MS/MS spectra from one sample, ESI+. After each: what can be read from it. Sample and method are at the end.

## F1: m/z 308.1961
ions = [(70.065, 2, "C4H8N+"), (72.081, 3, "C4H10N+"), (84.081, 3, "C5H10N+"), (86.097, 4, "C5H12N+"), (88.039, 1, "C3H6NO2+"), (98.060, 1), (102.055, 1, "C4H8NO2+"), (102.091, 1, "C5H12NO+"), (104.053, 1), (122.080, 1, "C4H12NO3+"), (129.102, 1, "C6H13N2O+"), (130.086, 1, "C6H12NO2+"), (130.097, 1, "C5H12N3O+"), (132.080, 2, "C9H10N+"), (137.107, 16, "C8H13N2+"), (138.111, 1), (146.060, 2, "C9H8NO+"), (165.055, 1, "C9H9O3+"), (178.071, 1), (188.070, 3), (220.181, 2, "C13H22N3+ loss of C3H4O3"), (221.165, 4, "C13H21N2O+ loss of C3H5NO2"), (225.063, 1), (235.144, 1), (236.128, 5, "C13H18NO3+ loss of C3H8N2"), (246.088, 1), (253.155, 1, "C13H21N2O3+ loss of C3H5N"), (262.191, 2, "C15H24N3O+ loss of CH2O2"), (264.207, 11, "C15H26N3O+ loss of CO2"), (265.210, 2), (266.186, 8, "C14H24N3O2+ loss of C2H2O"), (267.189, 2), (278.148, 1), (290.185, 2, "C16H24N3O2+ loss of H2O"), (292.164, 1, "C15H22N3O3+ loss of CH4"), (308.196, 100, "precursor")]
Assignment: Composition C16H26N3O3+; not identified further. Estimated probability 0.99. RT = 0.9 min

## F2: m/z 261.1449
ions = [(57.070, 7), (69.070, 2), (70.065, 6), (72.081, 2), (84.044, 23, "C4H6NO+"), (84.081, 4), (84.960, 1), (86.096, 100, "C5H12N+"), (87.100, 6), (90.976, 2), (101.070, 2), (102.055, 6, "C4H8NO2+"), (116.071, 1), (120.081, 2), (129.066, 5), (129.102, 1), (130.049, 9, "C5H8NO3+"), (131.086, 1), (132.102, 57, "C6H14NO2+"), (133.105, 3), (136.076, 1), (143.117, 2), (148.060, 1), (170.117, 1, "C9H16NO2+ loss of C2H5NO3"), (189.123, 8), (198.112, 11, "C10H16NO3+ loss of CH5NO2"), (199.117, 1), (215.140, 2), (216.013, 1), (237.907, 5), (243.133, 1, "C11H19N2O4+ loss of H2O"), (244.117, 10, "C11H18NO5+ loss of NH3"), (261.143, 7, "precursor")]
Assignment: C11H20N2O5, [M+H]+: gamma-Glutamylleucine or an isomer (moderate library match). C(=O)(O)C(N)CCC(=O)NC(CC(C)C)C(=O)O. RT = 1.0 min

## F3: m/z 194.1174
ions = [(58.066, 16, "C3H8N+"), (59.050, 1), (69.070, 1), (70.065, 4, "C4H8N+"), (81.070, 1), (89.060, 5), (91.054, 1), (107.049, 3, "C7H7O+ loss of C4H9NO"), (111.044, 1), (112.087, 3), (117.033, 2), (119.049, 1), (125.060, 5, "C7H9O2+ loss of C4H7N"), (129.020, 1), (133.065, 1), (133.086, 1), (133.101, 1), (135.044, 54, "C8H7O2+ loss of C3H9N"), (135.117, 1), (136.047, 5), (138.066, 3), (141.970, 3), (145.028, 8), (147.958, 1), (149.060, 3, "C9H9O2+ loss of C2H7N"), (149.095, 1), (153.055, 17), (161.060, 1), (170.973, 4), (177.054, 18), (194.117, 100, "precursor")]
Assignment: Ion C11H16NO2+, likely [M+H]+ of C11H15NO2; structure open. Estimated probability 0.91. RT = 1.0 min

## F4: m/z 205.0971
ions = [(118.065, 8, "C8H8N+ loss of C3H5NO2"), (132.081, 4, "C9H10N+ loss of C2H3NO2"), (144.081, 12, "C10H10N+ loss of CH3NO2"), (145.084, 1), (146.060, 72, "C9H8NO+ loss of C2H5NO"), (147.063, 8), (159.092, 8, "C10H11N2+ loss of CH2O2"), (170.060, 4, "C11H8NO+ loss of H2O + NH3"), (188.070, 100, "C11H10NO2+ loss of NH3"), (189.074, 14), (205.097, 1, "precursor")]
Assignment: Level 2: Tryptophan | C11H12N2O2 | [M+H]+ | NC(Cc1c[nH]c2ccccc12)C(=O)O Ambiguous: O=C(O)CNCc1c[nH]c2ccccc12 fits too. RT = 1.0 min

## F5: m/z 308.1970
ions = [(70.065, 6, "C4H8N+"), (72.081, 9, "C4H10N+"), (84.044, 3, "C4H6NO+"), (84.081, 9, "C5H10N+"), (86.096, 11, "C5H12N+"), (95.043, 1), (102.054, 1, "C4H8NO2+"), (110.071, 2, "C5H8N3+"), (116.071, 2, "C5H10NO2+"), (120.081, 2, "C8H10N+"), (122.058, 1), (129.102, 6, "C6H13N2O+"), (137.107, 13, "C8H13N2+"), (162.054, 2, "C9H8NO2+"), (163.038, 2, "C9H7O3+"), (166.997, 1), (173.117, 1, "C9H17O3+"), (221.165, 3, "C13H21N2O+ loss of C3H5NO2"), (236.127, 2, "C13H18NO3+ loss of C3H8N2"), (242.792, 2), (262.191, 3, "C15H24N3O+ loss of CH2O2"), (263.784, 1), (264.206, 14, "C15H26N3O+ loss of CO2"), (266.186, 7, "C14H24N3O2+ loss of C2H2O"), (272.148, 2), (290.160, 2), (308.196, 100, "precursor")]
Assignment: Ion C16H26N3O3+, likely [M+H]+ of C16H25N3O3; structure open. Estimated probability 0.74. RT = 1.0 min

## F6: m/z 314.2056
ions = [(56.050, 2), (67.882, 2), (70.065, 19, "C4H8N+"), (72.081, 49, "C4H10N+"), (73.084, 2), (84.045, 1), (84.081, 4), (84.960, 2), (86.096, 11, "C5H12N+"), (105.033, 19, "C7H5O+"), (110.071, 13, "C5H8N3+"), (116.070, 64, "C5H10NO2+"), (117.074, 2), (129.102, 3), (149.060, 100, "C9H9O2+"), (156.077, 2), (161.061, 2), (164.936, 2), (171.076, 9, "C7H11N2O3+"), (171.149, 32, "C9H19N2O+"), (199.144, 18, "C10H19N2O2+"), (215.140, 7, "C10H19N2O3+ loss of C5H9NO"), (224.967, 2), (248.900, 2), (268.096, 9), (268.202, 10, "C14H26N3O2+ loss of CH2O2"), (284.842, 2), (286.107, 3), (314.207, 31, "precursor")]
Assignment: Ion C15H28N3O4+, likely [M+H]+ of C15H27N3O4; structure open. Estimated probability 0.96. RT = 1.1 min.
Ranked candidates for C15H27N3O4 [M+H]+: Val-Val-Pro, CC(C)C(N)C(=O)NC(C(=O)N1CCCC1C(=O)O)C(C)C: 0.28; other: 0.72

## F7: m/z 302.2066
ions = [(70.065, 13, "C4H8N+"), (72.081, 11, "C4H10N+"), (74.060, 1), (84.045, 2), (84.081, 3, "C5H10N+"), (86.096, 100, "C5H12N+"), (87.100, 4), (116.071, 12, "C5H10NO2+"), (126.091, 2, "C7H12NO+"), (129.101, 2, "C6H13N2O+"), (130.098, 5), (158.117, 2), (159.113, 7), (185.164, 12, "C10H21N2O+"), (186.168, 2), (187.108, 1), (189.123, 8, "C8H17N2O3+"), (199.180, 28, "C11H23N2O+"), (200.184, 4), (213.160, 5), (227.175, 10), (285.180, 2), (302.208, 2, "precursor")]
Assignment: Level 3: related to the [M+H]+ ion of H-Leu-Ile-OH, CCC(C)C(NC(=O)C(N)CC(C)C)C(=O)O, with +C2H3NO (+57.0215 Da). So [M+H]+ of C14H27N3O4. The formula is firmer than the structure. RT = 1.1 min

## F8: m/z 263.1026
ions = [(70.065, 2), (72.081, 2), (84.044, 2), (84.081, 3), (85.047, 1), (86.096, 20), (87.100, 2), (94.109, 1), (110.071, 1), (116.052, 1), (118.065, 3), (120.081, 2), (129.102, 2), (131.085, 2), (132.081, 9, "C9H10N+"), (132.102, 3), (144.080, 7, "C10H10N+"), (146.060, 56, "C9H8NO+"), (147.063, 6), (162.055, 10, "C9H8NO2+"), (170.059, 2), (188.070, 100, "C11H10NO2+ loss of C2H5NO2"), (189.073, 11), (216.033, 2), (217.097, 7, "C12H13N2O2+ loss of CH2O2"), (218.048, 2), (246.077, 2), (263.102, 3, "precursor")]
Assignment: Ion C13H15N2O4+, likely [M+H]+ of C13H14N2O4; structure open. Class: Indoles and derivatives. Estimated probability 0.98. RT = 1.1 min.
Ranked candidates for C13H14N2O4 [M+H]+: Konbamidin, O=C(O)CNC(Cc1c[nH]c2ccccc12)C(=O)O: 0.30; other: 0.70

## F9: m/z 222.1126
ions = [(58.066, 49, "C3H8N+"), (59.069, 2), (59.073, 3), (60.081, 2), (70.065, 2, "C4H8N+"), (72.081, 2), (73.028, 2, "C3H5O2+"), (84.081, 2, "C5H10N+"), (87.044, 2, "C4H7O2+"), (89.060, 8), (89.094, 1), (90.977, 17), (91.054, 15, "C7H7+"), (118.041, 3), (119.049, 46, "C8H7O+"), (120.052, 6), (120.081, 2), (121.101, 2, "C9H13+"), (133.086, 9), (135.044, 14, "C8H7O2+ loss of C4H9NO"), (157.953, 2), (162.055, 6, "C9H8NO2+ loss of C3H8O"), (163.039, 20, "C9H7O3+ loss of C3H9N"), (163.075, 3, "C10H11O2+ loss of C2H5NO"), (176.981, 3), (178.123, 46, "C11H16NO+ loss of CO2"), (179.126, 6), (180.020, 1), (186.799, 1), (199.996, 7), (222.113, 100, "precursor")]
Assignment: Composition C12H16NO3+; not identified further. Estimated probability 1.00. RT = 1.1 min.
Ranked candidates for C12H16NO3 [M]+: C[N+](C)(C)CC(=O)c1ccc(C(=O)O)cc1 (in silico): 0.09; C[N+](C)(C)C(C(=O)O)C(=O)c1ccccc1 (in silico): 0.07; other: 0.84

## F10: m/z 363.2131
ions = [(57.070, 17, "C4H9+"), (70.066, 11, "C4H8N+"), (72.081, 18, "C4H10N+"), (74.060, 5, "C3H8NO+"), (84.045, 5, "C4H6NO+"), (84.081, 11, "C5H10N+"), (86.097, 47, "C5H12N+"), (96.044, 5, "C5H6NO+"), (101.071, 4, "C4H9N2O+"), (102.055, 4, "C4H8NO2+"), (116.070, 5, "C5H10NO2+"), (132.102, 6, "C6H14NO2+"), (140.070, 5, "C7H10NO2+"), (149.023, 17, "C8H5O3+"), (150.092, 5, "C9H12NO+"), (164.107, 36, "C10H14NO+"), (165.110, 4), (166.123, 20, "C10H16NO+"), (168.066, 3), (168.102, 3), (186.112, 11, "C9H16NO3+"), (200.128, 43, "C10H18NO3+"), (203.103, 5, "C8H15N2O4+"), (218.140, 3), (231.097, 6, "C9H15N2O5+"), (231.170, 3), (232.927, 3), (235.078, 3), (263.176, 11, "C15H23N2O2+"), (281.184, 4), (293.170, 3), (309.180, 100, "C16H25N2O4+ loss of 3 H2O"), (310.183, 14), (327.191, 11, "C16H27N2O5+ loss of 2 H2O"), (345.203, 11, "C16H29N2O6+ loss of H2O"), (363.209, 3, "precursor")]
Assignment: Ion C16H31N2O7+, likely [M+H]+ of C16H30N2O7; structure open. Estimated probability 0.95. RT = 1.1 min

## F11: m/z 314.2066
ions = [(69.070, 2), (70.065, 42, "C4H8N+"), (72.081, 27, "C4H10N+"), (84.081, 7, "C5H10N+"), (86.096, 10, "C5H12N+"), (105.034, 15, "C7H5O+"), (110.071, 4), (116.071, 24, "C5H10NO2+"), (125.023, 2), (129.102, 3), (149.006, 2), (149.060, 100, "C9H9O2+"), (169.133, 7, "C9H17N2O+"), (171.149, 10, "C9H19N2O+"), (173.091, 2), (197.128, 7, "C10H17N2O2+"), (199.144, 2), (209.027, 11), (215.139, 44, "C10H19N2O3+ loss of C5H9NO"), (216.142, 3), (238.074, 3), (268.096, 11), (286.105, 2), (314.207, 13, "precursor")]
Assignment: Ion C15H28N3O4+, likely [M+H]+ of C15H27N3O4; structure open. Estimated probability 0.99. RT = 1.3 min.
Ranked candidates for C15H27N3O4 [M+H]+: Val-Val-Pro, CC(C)C(N)C(=O)NC(C(=O)N1CCCC1C(=O)O)C(C)C: 0.19; Val-Pro-Val, CC(C)C(N)C(=O)N1CCCC1C(=O)NC(C(=O)O)C(C)C: 0.14; Pro-Val-Val, CC(C)C(NC(=O)C(NC(=O)C1CCCN1)C(C)C)C(=O)O: 0.05; other: 0.62

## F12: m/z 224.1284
ions = [(58.066, 13, "C3H8N+"), (60.081, 9, "C3H10N+"), (79.054, 13, "C6H7+"), (81.070, 2, "C6H9+"), (84.081, 5, "C5H10N+"), (91.054, 4, "C7H7+"), (93.070, 32, "C7H9+"), (94.073, 1), (107.085, 2), (113.964, 13), (119.049, 2, "C8H7O+"), (121.065, 20, "C8H9O+"), (121.101, 4, "C9H13+"), (131.974, 2), (134.096, 14, "C9H12N+ loss of C3H6O3"), (136.075, 6, "C8H10NO+ loss of C4H8O2"), (137.060, 2, "C8H9O2+ loss of C4H9NO"), (137.964, 4), (141.958, 9), (153.958, 2), (155.975, 17), (156.982, 6), (159.946, 5), (159.969, 8), (161.107, 17), (162.055, 2), (165.055, 44, "C9H9O3+ loss of C3H9N"), (166.057, 2), (174.993, 2), (176.981, 2), (177.957, 14), (178.050, 2), (178.086, 2, "C10H12NO2+ loss of C2H6O"), (197.128, 2), (200.972, 19), (224.128, 100, "precursor")]
Assignment: Composition C12H18NO3+; not identified further. Estimated probability 1.00. RT = 1.3 min

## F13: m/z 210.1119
ions = [(56.965, 3), (59.050, 3, "C3H7O+"), (69.070, 11, "C5H9+"), (70.065, 5, "C4H8N+"), (81.033, 3, "C5H5O+"), (81.070, 4, "C6H9+"), (84.081, 3), (84.960, 14), (86.096, 9, "C5H12N+"), (95.049, 4, "C6H7O+"), (95.085, 4, "C7H11+"), (96.044, 76, "C5H6NO+"), (105.034, 19, "C7H5O+"), (105.070, 5, "C8H9+"), (107.049, 4, "C7H7O+"), (118.050, 3), (120.081, 3, "C8H10N+ loss of C3H6O3"), (121.065, 6, "C8H9O+ loss of C3H7NO2"), (123.044, 10, "C7H7O2+ loss of C4H9NO"), (133.100, 3, "C10H13+ loss of CH3NO3"), (135.080, 3, "C9H11O+ loss of C2H5NO2"), (149.060, 71, "C9H9O2+ loss of C2H7NO"), (150.065, 11), (151.038, 3, "C8H7O3+ loss of C3H9N"), (152.007, 5), (160.912, 3), (163.059, 6), (163.075, 10, "C10H11O2+ loss of CH5NO"), (168.076, 5), (177.055, 6), (186.964, 5), (191.070, 4), (192.102, 12, "C11H14NO2+ loss of H2O"), (193.085, 3), (203.938, 5), (210.112, 100, "precursor")]
Assignment: Composition C11H16NO3+; not identified further. Estimated probability 0.99. RT = 1.3 min

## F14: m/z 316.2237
ions = [(60.045, 2), (69.070, 2), (70.065, 19, "C4H8N+"), (72.081, 6, "C4H10N+"), (84.045, 2), (84.081, 7, "C5H10N+"), (86.096, 100, "C5H12N+"), (87.100, 6), (105.033, 10, "C7H5O+"), (109.028, 7, "C6H5O2+"), (110.071, 1), (116.071, 18, "C5H10NO2+"), (129.102, 5, "C6H13N2O+"), (132.101, 2), (143.118, 2), (149.060, 33, "C9H9O2+"), (150.063, 5), (157.097, 7, "C7H13N2O2+"), (166.086, 2), (169.133, 1), (172.133, 1), (173.128, 4, "C8H17N2O2+"), (185.092, 5, "C8H13N2O3+"), (199.180, 34, "C11H23N2O+"), (200.183, 5), (203.140, 7, "C9H19N2O3+"), (212.092, 2), (227.175, 9, "C12H23N2O2+ loss of C3H7NO2"), (229.155, 6, "C11H21N2O3+ loss of C4H9NO"), (299.069, 2), (299.101, 2)]
Assignment: Ion C15H30N3O4+, likely [M+H]+ of C15H29N3O4; structure open. Estimated probability 0.99. RT = 1.4 min

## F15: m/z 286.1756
ions = [(52.009, 1), (60.045, 3), (62.997, 2), (70.065, 100, "C4H8N+"), (71.049, 2), (72.081, 19, "C4H10N+"), (81.033, 2), (84.044, 4), (84.081, 12, "C5H10N+"), (86.096, 33, "C5H12N+"), (87.044, 2), (88.039, 2), (96.977, 2), (116.070, 13, "C5H10NO2+"), (123.116, 8, "C9H15+"), (127.086, 50, "C6H11N2O+"), (128.071, 3), (129.102, 8, "C6H13N2O+"), (130.050, 3), (137.060, 2), (142.123, 8, "C8H16NO+"), (144.102, 12, "C7H14NO2+"), (155.081, 33, "C7H11N2O2+"), (156.076, 2), (172.890, 2), (173.092, 3), (194.149, 2), (229.155, 13, "C11H21N2O3+ loss of C2H3NO"), (244.936, 2), (251.095, 20), (269.149, 3), (286.175, 16, "precursor")]
Assignment: Ion C13H24N3O4+, likely [M+H]+ of C13H23N3O4; structure open. Estimated probability 0.97. RT = 1.4 min.
Ranked candidates for C13H23N3O4 [M+H]+: Gly-Pro-Ile, CCC(C)C(NC(=O)C1CCCN1C(=O)CN)C(=O)O: 0.15; Gly-Pro-Leu, CC(C)CC(NC(=O)C1CCCN1C(=O)CN)C(=O)O: 0.10; other: 0.75

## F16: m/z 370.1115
ions = [(56.050, 1), (69.034, 2), (70.065, 17, "C4H8N+"), (72.081, 10, "C4H10N+"), (74.060, 2), (84.045, 3), (84.081, 12, "C5H10N+"), (85.029, 17, "C4H5O2+"), (86.096, 15, "C5H12N+"), (97.028, 6, "C5H5O2+"), (110.071, 7), (116.071, 10, "C5H10NO2+"), (120.080, 2), (127.039, 3), (129.102, 7), (136.075, 3), (140.068, 2), (145.050, 2), (157.076, 2), (162.055, 100, "C9H8NO2+"), (163.058, 9), (166.975, 2), (190.050, 39, "C10H8NO3+"), (191.053, 3), (204.065, 4), (208.060, 53, "C10H10NO4+"), (209.064, 3), (220.040, 2), (232.061, 2)]
Assignment: Ion C16H20NO9+, likely [M+H]+ of C16H19NO9; structure open. Estimated probability 0.99. RT = 1.5 min.
Ranked candidates for C16H19NO9 [M+H]+: 7-hydroxy-2-oxindole-3-acetic acid beta-glucoside, O=C(O)CC1C(=O)Nc2c(OC3OC(CO)C(O)C(O)C3O)cccc21: 0.22; other: 0.78

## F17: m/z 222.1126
ions = [(58.066, 45, "C3H8N+"), (59.050, 10, "C3H7O+"), (59.073, 2), (60.081, 2, "C3H10N+"), (70.065, 2, "C4H8N+"), (72.081, 11, "C4H10N+"), (84.081, 7, "C5H10N+"), (86.097, 7, "C5H12N+"), (89.060, 3), (90.977, 18), (91.054, 15, "C7H7+"), (93.070, 2, "C7H9+"), (105.070, 6, "C8H9+"), (107.085, 3, "C8H11+"), (118.040, 2), (119.049, 47, "C8H7O+"), (120.052, 3), (130.065, 2), (131.085, 2, "C10H11+ loss of C2H5NO3"), (133.065, 9, "C9H9O+ loss of C3H7NO2"), (135.044, 11, "C8H7O2+ loss of C4H9NO"), (135.116, 2), (145.064, 2), (159.080, 2, "C11H11O+ loss of CH5NO2"), (162.055, 10, "C9H8NO2+ loss of C3H8O"), (163.039, 23, "C9H7O3+ loss of C3H9N"), (163.075, 8, "C10H11O2+ loss of C2H5NO"), (176.071, 3, "C10H10NO2+ loss of C2H6O"), (176.981, 8), (177.054, 3, "C10H9O3+ loss of C2H7N"), (178.123, 49, "C11H16NO+ loss of CO2"), (179.126, 7), (199.996, 10), (204.138, 19), (205.141, 3), (222.112, 100, "precursor")]
Assignment: Composition C12H16NO3+; not identified further. Estimated probability 1.00. RT = 1.7 min.
Ranked candidates for C12H16NO3 [M]+: C[N+](C)(C)CC(=O)c1ccc(C(=O)O)cc1 (in silico): 0.09; C[N+](C)(C)C(C(=O)O)C(=O)c1ccccc1 (in silico): 0.07; other: 0.84

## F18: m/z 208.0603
ions = [(55.055, 2), (59.050, 7), (81.070, 1), (83.049, 2), (84.081, 2), (84.960, 38), (86.097, 3), (95.086, 1), (102.970, 6), (105.070, 1), (107.049, 2), (107.085, 2), (119.085, 1), (121.065, 1), (121.101, 3), (125.986, 11), (131.085, 2), (135.080, 2), (143.997, 15), (145.100, 2), (149.060, 7, "C9H9O2+ loss of CHNO2"), (149.096, 6), (150.066, 4), (151.112, 3), (162.055, 100, "C9H8NO2+ loss of CH2O2"), (163.058, 11), (167.143, 3), (177.055, 2), (184.969, 4), (190.050, 4), (191.106, 2), (208.060, 16, "precursor")]
Assignment: Ion C10H10NO4+, likely [M+H]+ of C10H9NO4; structure open. Estimated probability 0.91. RT = 1.8 min

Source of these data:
Species: Mus musculus
Acquired on: Q Exactive
Study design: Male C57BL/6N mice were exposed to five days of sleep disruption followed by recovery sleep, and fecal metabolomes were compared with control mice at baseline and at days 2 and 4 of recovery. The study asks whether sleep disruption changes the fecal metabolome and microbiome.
Strain: C57BL/6N
Method: C18 UHPLC, Q Exactive, positive mode
Material: feces
Dataset: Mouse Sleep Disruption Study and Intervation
